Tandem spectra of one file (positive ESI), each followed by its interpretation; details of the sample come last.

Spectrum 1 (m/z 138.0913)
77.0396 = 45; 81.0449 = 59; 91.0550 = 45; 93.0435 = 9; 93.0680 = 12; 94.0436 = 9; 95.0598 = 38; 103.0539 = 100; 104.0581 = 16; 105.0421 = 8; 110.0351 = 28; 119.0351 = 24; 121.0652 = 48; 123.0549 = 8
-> The ion is C8H12NO+. RT 22 s.
Peaks: 77.0396: C6H5+ | 91.0550: C7H7+ | 103.0539: C8H7+ | 121.0652: C8H9O+

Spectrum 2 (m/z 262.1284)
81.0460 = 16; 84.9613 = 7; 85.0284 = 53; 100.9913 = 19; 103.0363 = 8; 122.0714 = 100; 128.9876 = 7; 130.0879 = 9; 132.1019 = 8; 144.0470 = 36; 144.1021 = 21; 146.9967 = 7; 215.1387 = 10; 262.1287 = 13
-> CAR 4:1;O2, C11H19NO6, [M+H]+; acylcarnitine by its class-specific fragments. RT 20 s.
Peaks: 85.0284: C4H5O2+ | 132.1019: C6H14NO2+ | 144.1021: C7H14NO2+ | 262.1287: precursor

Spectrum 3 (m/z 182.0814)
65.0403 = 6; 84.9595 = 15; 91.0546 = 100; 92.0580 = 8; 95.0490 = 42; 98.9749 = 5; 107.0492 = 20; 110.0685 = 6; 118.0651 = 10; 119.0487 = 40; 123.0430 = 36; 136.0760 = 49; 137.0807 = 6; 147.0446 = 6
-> C9H11NO3, [M+H]+: Tyrosine or an isomer (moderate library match). NC(Cc1ccc(O)cc1)C(=O)O. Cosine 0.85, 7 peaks. RT 19 s.
Peaks: 91.0546: C7H7+ | 95.0490: C6H7O+ | 107.0492: C7H7O+ | 119.0487: C8H7O+ | 136.0760: C8H10NO+

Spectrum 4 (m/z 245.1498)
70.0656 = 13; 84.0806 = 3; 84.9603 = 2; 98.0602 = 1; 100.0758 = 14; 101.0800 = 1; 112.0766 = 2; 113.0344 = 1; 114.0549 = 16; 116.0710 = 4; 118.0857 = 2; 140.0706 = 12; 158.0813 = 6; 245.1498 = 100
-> Ion C11H21N2O4+, likely [M]+ of C11H21N2O4; structure open. Class: Carboxylic acids and derivatives. RT 17 s.
Candidates for C11H21N2O4 [M]+, with the chance of each: C[N+](C)(C)C(CO)C(=O)N1CCCC1C(=O)O (in silico), p=0.18 | other, p=0.82
Peaks: 70.0656: C4H8N+ | 84.0806: C5H10N+ | 98.0602: C5H8NO+ | 100.0758: C5H10NO+ | 112.0766: C6H10NO+ | 113.0344: C4H5N2O2+ | 114.0549: C5H8NO2+ | 116.0710: C5H10NO2+ | 118.0857: C5H12NO2+ | 140.0706: C7H10NO2+ | 158.0813: C7H12NO3+ | 245.1498: precursor

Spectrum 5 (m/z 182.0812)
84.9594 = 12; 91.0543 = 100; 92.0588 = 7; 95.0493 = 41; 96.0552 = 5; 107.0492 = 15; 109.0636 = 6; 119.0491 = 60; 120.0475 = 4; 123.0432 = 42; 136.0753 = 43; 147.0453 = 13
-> [M+H]+ of Tyrosine (C9H11NO3); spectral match. NC(Cc1ccc(O)cc1)C(=O)O A positional isomer or stereoisomer could give the same spectrum. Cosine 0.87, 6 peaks. RT 21 s.
Peaks: 91.0543: C7H7+ benzyl/tropylium | 95.0493: C6H7O+ (*c1ccc(O)cc1) | 107.0492: C7H7O+ hydroxybenzyl | 119.0491: C8H7O+ | 123.0432: C7H7O2+ | 136.0753: C8H10NO+ tyrosine immonium

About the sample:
Sample origin: Acinonyx jubatus
Acquired on: maXis
Material: feces
Time: DAY 14
Method: C18 positive ESI maXis
Health: healthy
Treatment: diet change to new meat diet
Dataset: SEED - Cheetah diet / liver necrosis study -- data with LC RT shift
